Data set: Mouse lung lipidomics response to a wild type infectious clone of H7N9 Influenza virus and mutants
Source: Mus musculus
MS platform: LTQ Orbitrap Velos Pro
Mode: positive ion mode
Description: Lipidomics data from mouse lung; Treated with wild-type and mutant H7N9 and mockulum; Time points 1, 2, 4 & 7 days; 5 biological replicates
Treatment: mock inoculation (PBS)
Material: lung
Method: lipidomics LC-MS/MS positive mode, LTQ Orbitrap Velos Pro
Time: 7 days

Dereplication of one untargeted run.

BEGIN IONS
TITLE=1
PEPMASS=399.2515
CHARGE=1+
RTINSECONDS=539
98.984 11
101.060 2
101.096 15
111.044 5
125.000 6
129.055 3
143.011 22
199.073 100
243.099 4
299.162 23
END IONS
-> Level 3: C18H39O7P | [M+H]+ | Tri(butoxyethyl)phosphate or isomer | CCCCOCCOP(=O)(OCCOCCCC)OCCOCCCC. Class: Organic acids and derivatives > Organic phosphoric acids and derivatives.

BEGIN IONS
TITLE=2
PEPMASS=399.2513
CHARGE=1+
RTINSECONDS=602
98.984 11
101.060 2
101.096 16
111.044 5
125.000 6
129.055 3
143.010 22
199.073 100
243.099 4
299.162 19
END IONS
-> [M+H]+ of C18H39O7P. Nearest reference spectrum Tri(butoxyethyl)phosphate, CCCCOCCOP(=O)(OCCOCCCC)OCCOCCCC; the fit is partial, so an isomer is as likely. Compound class: Organic acids and derivatives > Organic phosphoric acids and derivatives.

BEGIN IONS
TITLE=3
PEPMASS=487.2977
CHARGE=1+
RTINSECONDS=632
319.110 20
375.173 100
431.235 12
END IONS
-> Ion C29H44O4P+, likely [M+H]+ of C29H43O4P; structure open. Likely class: Organic phosphoric acids and derivatives. Confidence 0.94.
Ranked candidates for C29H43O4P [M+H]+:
- CC(C)(C)c1cc2c(c(C(C)(C)C)c1)OP(=O)(O)Oc1c(cc(C(C)(C)C)cc1C(C)(C)C)C2 (0.52)
- CC(C)(C)c1ccc2c(C(C)(C)C)c1Cc1c(C(C)(C)C)ccc(c1C(C)(C)C)OP(=O)(O)O2 (0.04)
- COP1(=O)Oc2c(cc(C(C)(C)C)cc2C(C)(C)C)-c2cc(C(C)(C)C)cc(C(C)(C)C)c2O1 (0.04)
- CC(C)(C)c1cc2c(c(C(C)(C)C)c1)Cc1c(cc(C(C)(C)C)cc1C(C)(C)C)OP(=O)(O)O2 (0.04)
- something else (0.36)

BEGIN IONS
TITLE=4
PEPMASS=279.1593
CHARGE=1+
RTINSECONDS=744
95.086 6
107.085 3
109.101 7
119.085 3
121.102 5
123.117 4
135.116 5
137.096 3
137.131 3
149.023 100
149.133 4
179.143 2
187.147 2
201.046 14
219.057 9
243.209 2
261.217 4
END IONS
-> Ion C16H23O4+, likely [M+H]+ of C16H22O4; structure open. Likely class: Benzene and substituted derivatives. Confidence 0.94.
Ranked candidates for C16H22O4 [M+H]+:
- Dibutyl phthalate, CCCCOC(=O)c1ccccc1C(=O)OCCCC (0.28)
- Octyl hydrogen phthalate, CCCCCCCCOC(=O)c1ccccc1C(=O)O (0.07)
- Diisobutyl phthalate, CC(C)COC(=O)c1ccccc1C(=O)OCC(C)C (0.06)
- MEHP, CCCCC(CC)COC(=O)c1ccccc1C(=O)O (0.04)
- something else (0.55)

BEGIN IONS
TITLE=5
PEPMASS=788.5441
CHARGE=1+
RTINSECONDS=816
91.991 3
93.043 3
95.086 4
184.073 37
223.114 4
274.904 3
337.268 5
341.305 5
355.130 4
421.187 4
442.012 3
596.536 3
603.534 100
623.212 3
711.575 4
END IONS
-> Level 3: PS 36:2 | C42H78NO10P | [M+H]+.
